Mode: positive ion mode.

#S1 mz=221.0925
<119.0858, 7> "C9H11+";<133.0650, 5> "C9H9O+ loss of C2H4N2O2";<133.0762, 9> "C8H9N2+ loss of C3H4O3";<133.1012, 8> "C10H13+ loss of CN2O3";<147.0808, 8> "C10H11O+ loss of CH2N2O2";<161.0713, 100> "C9H9N2O+ loss of C2H4O2";<161.0950, 12>;<175.0755, 6>;<175.1120, 7>;<189.0666, 15> "C10H9N2O2+ loss of CH4O";<193.0982, 6> "C10H13N2O2+ loss of CO";<203.0701, 6>;<203.1060, 8>;<221.0928, 70> "C11H13N2O3+ (precursor)"
Assignment: Likely formula C11H12N2O3 ([M+H]+, ion C11H13N2O3+). Confidence 0.90. RT 5.6 min.

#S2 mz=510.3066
<95.0491, 3>;<109.0642, 5> "C7H9O+";<114.0916, 12> "C6H12NO+";<120.0809, 8> "C8H10N+";<124.0761, 3>;<138.0916, 14> "C8H12NO+";<159.0807, 8> "C11H11O+";<173.0962, 3>;<218.0815, 3>;<233.1184, 6> "C14H17O3+";<251.1281, 10> "C14H19O4+";<365.1464, 3>;<474.2854, 29> "C27H40NO6+ loss of 2 H2O";<492.2960, 100> "C27H42NO7+ loss of H2O"
Assignment: Composition C27H44NO8+; not identified further. Confidence 1.00. RT 5.7 min.

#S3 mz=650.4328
<87.0443, 12> "C4H7O2+";<89.0599, 100> "C4H9O2+";<107.0702, 3>;<109.0648, 2>;<117.0912, 12> "C6H13O2+";<131.0705, 5> "C6H11O3+";<133.0862, 71> "C6H13O3+";<175.0977, 3>;<177.1122, 17> "C8H17O4+";<203.8490, 2>;<213.2059, 3>;<283.1743, 3>;<447.3466, 4>;<459.2787, 9> "C20H43O11+"
Assignment: Likely formula C29H60O14 ([M+NH4]+, ion C29H64NO14+). Confidence 0.90. RT 5.7 min.

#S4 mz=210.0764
<106.0653, 3>;<126.0554, 2>;<150.0903, 3>;<154.0501, 100> "C7H8NO3+ loss of C3H4O";<178.0862, 5>;<192.1005, 4>;<196.0607, 46> "C9H10NO4+ loss of CH2";<210.0764, 51> "C10H12NO4+ (precursor)"
Assignment: Likely formula C10H11NO4 ([M+H]+, ion C10H12NO4+). Confidence 0.78. RT 5.7 min.

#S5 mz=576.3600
<87.0443, 4>;<89.0599, 19> "C4H9O2+";<103.0756, 3>;<117.0548, 100> "C5H9O3+";<133.0861, 13> "C6H13O3+";<161.0811, 11> "C7H13O4+";<177.1126, 3>;<443.2482, 2>
Assignment: Likely formula C25H50O13 ([M+NH4]+, ion C25H54NO13+). Class: Carboxylic acids and derivatives. Confidence 0.98. RT 5.7 min.
Ranked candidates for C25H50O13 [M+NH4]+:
  CCOCCOCCOCCOCCOCCOCCOCCOCCOCCOCCOCC(=O)OC 29%
  CCOC(=O)CCOCCOCCOCCOCCOCCOCCOCCOCCOCCOCCO 6%
  not listed 65%

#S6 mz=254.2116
<101.0599, 92> "C5H9O2+";<116.0709, 4> "C5H10NO2+";<118.0864, 85> "C5H12NO2+";<130.0865, 10> "C6H12NO2+";<162.0547, 4>;<180.0657, 13>;<184.1333, 8> "C10H18NO2+ loss of C5H10";<186.1491, 54> "C10H20NO2+ loss of C5H8";<194.0183, 9>;<194.0812, 10>;<222.0788, 9>;<222.0957, 3>;<222.1137, 4>;<254.2121, 100> "C15H28NO2+ (precursor)"
Assignment: Composition C15H28NO2+; not identified further. Confidence 1.00. RT 5.8 min.

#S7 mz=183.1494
<83.0494, 10> "C5H7O+";<84.0810, 3>;<85.0649, 4>;<100.0758, 100> "C5H10NO+ loss of C5H9N";<151.0756, 10>;<156.1386, 50> "C9H18NO+ loss of HCN";<183.1494, 7> "C10H19N2O+ (precursor)"
Assignment: Likely formula C10H18N2O ([M+H]+, ion C10H19N2O+). Confidence 0.93. RT 5.8 min.

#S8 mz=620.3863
<87.0442, 5> "C4H7O2+";<89.0599, 22> "C4H9O2+";<101.0598, 2>;<103.0754, 3>;<117.0548, 100> "C5H9O3+";<133.0861, 17> "C6H13O3+";<161.0812, 13> "C7H13O4+";<177.1124, 4> "C8H17O4+"
Assignment: Likely formula C27H54O14 ([M+NH4]+, ion C27H58NO14+). Class: Carboxylic acids and derivatives. Confidence 0.99. RT 5.9 min.
Ranked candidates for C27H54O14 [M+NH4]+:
  CCOCCOCCOCCOCCOCCOCCOCCOCCOCCOCCOCCOCC(=O)OC 42%
  not listed 58%

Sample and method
Organism: Pseudo-nitzschia delicatissima
MS platform: Q-Exactive
Preparation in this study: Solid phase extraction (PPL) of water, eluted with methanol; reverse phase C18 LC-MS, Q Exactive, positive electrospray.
This injection: extract: filtered (DOM); material: culture dissolved organic matter
Study: Pseudonitzschia Metabolomes
Tags: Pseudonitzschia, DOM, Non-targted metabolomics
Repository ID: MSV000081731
